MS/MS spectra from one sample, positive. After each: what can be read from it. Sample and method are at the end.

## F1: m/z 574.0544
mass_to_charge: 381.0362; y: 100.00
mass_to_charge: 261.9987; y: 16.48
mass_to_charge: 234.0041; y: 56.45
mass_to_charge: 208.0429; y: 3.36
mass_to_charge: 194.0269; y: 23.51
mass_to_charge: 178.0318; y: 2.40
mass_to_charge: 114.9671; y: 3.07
Not annotated. tR 5.4 min.

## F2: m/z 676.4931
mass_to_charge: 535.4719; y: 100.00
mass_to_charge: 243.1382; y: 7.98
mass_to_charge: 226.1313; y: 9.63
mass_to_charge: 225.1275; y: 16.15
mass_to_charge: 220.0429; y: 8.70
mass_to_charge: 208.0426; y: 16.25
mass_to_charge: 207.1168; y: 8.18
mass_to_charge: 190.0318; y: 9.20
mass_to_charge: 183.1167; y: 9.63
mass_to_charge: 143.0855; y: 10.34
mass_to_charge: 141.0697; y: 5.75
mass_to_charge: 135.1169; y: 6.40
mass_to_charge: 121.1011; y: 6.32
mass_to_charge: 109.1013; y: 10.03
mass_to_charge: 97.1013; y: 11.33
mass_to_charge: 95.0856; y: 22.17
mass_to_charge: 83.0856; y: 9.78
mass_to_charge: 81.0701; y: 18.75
Fragments are those of a phosphatidylethanolamine. Mass fits PE 31:1, C36H70NO8P, as [M+H]+. Sum composition; the individual chains are not resolved. tR 5.5 min.

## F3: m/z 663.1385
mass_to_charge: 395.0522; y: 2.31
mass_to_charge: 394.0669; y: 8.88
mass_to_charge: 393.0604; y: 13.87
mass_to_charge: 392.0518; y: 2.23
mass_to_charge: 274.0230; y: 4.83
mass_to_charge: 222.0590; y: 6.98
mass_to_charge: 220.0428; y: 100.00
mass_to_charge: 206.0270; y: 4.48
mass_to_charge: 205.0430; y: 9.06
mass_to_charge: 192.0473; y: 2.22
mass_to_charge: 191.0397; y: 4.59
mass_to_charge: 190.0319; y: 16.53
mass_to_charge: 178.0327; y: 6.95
No confident match or formula. tR 5.6 min.

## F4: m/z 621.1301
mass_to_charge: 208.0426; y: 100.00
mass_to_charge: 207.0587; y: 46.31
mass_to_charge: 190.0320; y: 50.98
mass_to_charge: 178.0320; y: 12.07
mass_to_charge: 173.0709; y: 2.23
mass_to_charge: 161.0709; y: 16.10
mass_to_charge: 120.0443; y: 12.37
Level 4: C16H33N2O21S+. tR 5.6 min.

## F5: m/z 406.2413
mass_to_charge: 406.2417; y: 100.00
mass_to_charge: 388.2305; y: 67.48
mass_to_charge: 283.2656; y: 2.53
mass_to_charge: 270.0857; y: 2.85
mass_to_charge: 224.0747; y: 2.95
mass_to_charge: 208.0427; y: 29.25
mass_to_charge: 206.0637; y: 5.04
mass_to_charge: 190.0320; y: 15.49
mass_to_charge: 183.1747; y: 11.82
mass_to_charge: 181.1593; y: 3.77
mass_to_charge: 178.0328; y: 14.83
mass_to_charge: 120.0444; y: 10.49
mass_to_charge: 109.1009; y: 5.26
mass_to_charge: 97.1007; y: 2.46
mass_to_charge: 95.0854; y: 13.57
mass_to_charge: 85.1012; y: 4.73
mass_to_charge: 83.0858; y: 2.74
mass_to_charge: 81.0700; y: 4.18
Formula only (level 4): C23H35NO3S, [M+H]+. tR 5.7 min.

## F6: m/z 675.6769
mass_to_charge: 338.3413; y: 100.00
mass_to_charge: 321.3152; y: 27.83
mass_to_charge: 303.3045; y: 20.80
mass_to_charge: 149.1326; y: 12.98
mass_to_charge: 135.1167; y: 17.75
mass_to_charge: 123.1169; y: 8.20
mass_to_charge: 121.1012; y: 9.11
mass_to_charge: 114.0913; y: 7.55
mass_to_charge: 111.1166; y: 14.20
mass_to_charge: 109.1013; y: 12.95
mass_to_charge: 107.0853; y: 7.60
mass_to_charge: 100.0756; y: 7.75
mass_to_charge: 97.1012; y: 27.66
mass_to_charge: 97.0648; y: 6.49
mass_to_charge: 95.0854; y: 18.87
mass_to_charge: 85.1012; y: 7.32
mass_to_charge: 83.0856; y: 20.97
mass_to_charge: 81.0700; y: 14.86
The ion is C44H87N2O2+. Likely class: Fatty Acyls. tR 6.2 min.

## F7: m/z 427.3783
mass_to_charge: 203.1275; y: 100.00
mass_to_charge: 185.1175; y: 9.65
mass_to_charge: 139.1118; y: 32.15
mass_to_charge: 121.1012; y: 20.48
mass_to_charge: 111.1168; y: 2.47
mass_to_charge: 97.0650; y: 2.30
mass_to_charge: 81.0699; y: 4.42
Ion C26H51O4+, likely [M+H]+ of C26H50O4; structure open. Likely class: Fatty Acyls. tR 6.4 min.
Possible structures for C26H50O4 [M+H]+ (probability): bis (2ethylhexyl) sebacate, CCCCC(CC)COC(=O)CCCCCCCCC(=O)OCC(CC)CCCC 30%; Dioctyl sebacate, CCCCCCCCOC(=O)CCCCCCCCC(=O)OCCCCCCCC 15%; bis(6-methylheptyl) decanedioate, CC(C)CCCCCOC(=O)CCCCCCCCC(=O)OCCCCCC(C)C 5%; bis(2,2,4-trimethylpentyl) decanedioate, CC(C)CC(C)(C)COC(=O)CCCCCCCCC(=O)OCC(C)(C)CC(C)C 3%; none of these 47%

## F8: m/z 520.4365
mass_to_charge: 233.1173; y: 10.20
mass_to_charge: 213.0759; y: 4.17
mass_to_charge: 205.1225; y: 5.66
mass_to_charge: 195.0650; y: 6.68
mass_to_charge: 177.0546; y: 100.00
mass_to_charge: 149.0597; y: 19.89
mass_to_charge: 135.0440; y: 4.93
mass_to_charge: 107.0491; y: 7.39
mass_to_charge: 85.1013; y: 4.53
Ion C32H58NO4+, likely [M+NH4]+ of C32H54O4; structure open. tR 6.9 min.

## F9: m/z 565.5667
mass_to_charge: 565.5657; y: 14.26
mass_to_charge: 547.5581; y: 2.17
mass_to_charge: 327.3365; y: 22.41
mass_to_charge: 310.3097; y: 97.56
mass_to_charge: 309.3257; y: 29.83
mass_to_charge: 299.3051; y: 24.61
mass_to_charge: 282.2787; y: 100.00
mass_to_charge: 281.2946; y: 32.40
The ion is C36H73N2O2+. Likely class: Fatty Acyls. tR 7.3 min.

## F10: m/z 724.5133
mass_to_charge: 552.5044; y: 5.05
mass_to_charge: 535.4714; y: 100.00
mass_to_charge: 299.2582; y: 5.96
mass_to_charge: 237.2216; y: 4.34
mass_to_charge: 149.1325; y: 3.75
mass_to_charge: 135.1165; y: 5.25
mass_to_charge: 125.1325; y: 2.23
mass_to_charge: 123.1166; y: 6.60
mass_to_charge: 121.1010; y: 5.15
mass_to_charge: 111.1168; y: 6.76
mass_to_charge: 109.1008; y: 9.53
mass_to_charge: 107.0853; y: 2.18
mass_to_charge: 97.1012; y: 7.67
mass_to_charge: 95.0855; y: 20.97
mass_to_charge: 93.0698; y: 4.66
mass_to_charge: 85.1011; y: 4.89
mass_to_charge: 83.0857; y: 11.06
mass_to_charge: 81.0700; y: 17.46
Lipid: PG 31:1 (C37H71O10P, [M+NH4]+). tR 7.7 min.

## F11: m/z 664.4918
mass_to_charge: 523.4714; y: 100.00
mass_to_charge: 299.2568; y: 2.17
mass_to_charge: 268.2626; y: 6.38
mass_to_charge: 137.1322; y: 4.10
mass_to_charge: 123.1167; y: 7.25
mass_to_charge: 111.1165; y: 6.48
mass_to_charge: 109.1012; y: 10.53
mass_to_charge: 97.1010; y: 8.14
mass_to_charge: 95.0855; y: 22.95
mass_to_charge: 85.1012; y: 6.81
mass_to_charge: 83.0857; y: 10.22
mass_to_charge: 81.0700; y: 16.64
Fragments: 523.4714 C33H63O4+, 95.0855 C7H11+. [M+H]+ of PE 30:0, C35H70NO8P (rule-based lipid annotation). tR 7.7 min.

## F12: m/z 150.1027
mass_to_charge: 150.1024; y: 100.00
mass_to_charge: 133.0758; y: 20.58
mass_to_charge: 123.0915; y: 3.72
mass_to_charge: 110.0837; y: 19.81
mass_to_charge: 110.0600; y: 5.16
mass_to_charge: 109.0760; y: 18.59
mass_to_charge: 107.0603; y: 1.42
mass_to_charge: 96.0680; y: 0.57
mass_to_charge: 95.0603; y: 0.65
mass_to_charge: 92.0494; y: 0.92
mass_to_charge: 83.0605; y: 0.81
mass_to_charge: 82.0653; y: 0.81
The ion is C8H12N3+. tR 7.7 min.

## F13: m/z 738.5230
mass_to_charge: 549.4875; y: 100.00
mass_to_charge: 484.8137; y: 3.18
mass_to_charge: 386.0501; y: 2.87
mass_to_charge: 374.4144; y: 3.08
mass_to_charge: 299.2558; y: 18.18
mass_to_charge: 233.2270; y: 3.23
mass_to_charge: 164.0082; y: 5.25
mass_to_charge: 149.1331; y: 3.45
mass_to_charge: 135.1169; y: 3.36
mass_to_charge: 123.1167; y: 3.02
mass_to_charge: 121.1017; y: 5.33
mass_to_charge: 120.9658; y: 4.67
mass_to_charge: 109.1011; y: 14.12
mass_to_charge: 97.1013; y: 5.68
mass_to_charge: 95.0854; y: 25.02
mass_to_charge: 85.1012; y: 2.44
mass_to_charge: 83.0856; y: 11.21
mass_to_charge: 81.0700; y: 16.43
Ion C38H77NO10P+, likely [M+NH4]+ of C38H73O10P; structure open. Likely class: Glycerophospholipids. tR 7.7 min.

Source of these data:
Species: Pseudomonas
MS platform: Q Exactive
Study design: Bioactivity-guided fractionation of a crude Pseudomonas extract. The extract was separated by solid-phase extraction steps and numbered fractions, which were analysed by LC-MS/MS.
Fraction: 3
Data set: Fractions Pseudomonas
Accession: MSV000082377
